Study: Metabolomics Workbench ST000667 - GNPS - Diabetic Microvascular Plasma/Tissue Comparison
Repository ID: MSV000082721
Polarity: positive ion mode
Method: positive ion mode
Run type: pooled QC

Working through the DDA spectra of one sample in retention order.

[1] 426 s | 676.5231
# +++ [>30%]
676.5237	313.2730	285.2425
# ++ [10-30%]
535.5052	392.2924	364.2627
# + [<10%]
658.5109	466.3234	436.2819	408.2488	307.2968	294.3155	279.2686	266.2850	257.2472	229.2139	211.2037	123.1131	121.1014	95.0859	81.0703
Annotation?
Peaks explained: 392.2924 C20H43NO4P+, 313.2730 C19H37O3+, 294.3155 C20H40N+, 285.2425 C17H33O3+. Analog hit: PE O-36:2 | [M+H]+ | delta -54.0470 | -C4H6. So [M+H]+ of C37H74NO7P. The scaffold is a hypothesis.

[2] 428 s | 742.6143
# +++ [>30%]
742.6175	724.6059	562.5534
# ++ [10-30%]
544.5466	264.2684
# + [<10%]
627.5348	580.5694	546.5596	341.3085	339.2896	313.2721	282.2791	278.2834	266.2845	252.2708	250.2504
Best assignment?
Main product ions: 724.6059 C43H82NO7+, 627.5348 C41H71O4+, 580.5694 C37H74NO3+, 562.5534 C37H72NO2+, 544.5466 C37H70NO+, 264.2684 C18H34N+. [M+H]+ of HexCer 37:1;O2, C43H83NO8. Confidence 0.98.

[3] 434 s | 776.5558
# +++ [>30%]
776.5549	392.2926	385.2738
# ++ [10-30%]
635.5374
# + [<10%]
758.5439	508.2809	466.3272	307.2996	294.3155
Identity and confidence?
Ion formula C45H79NO7P+; adduct and structure open. Confidence 1.00.
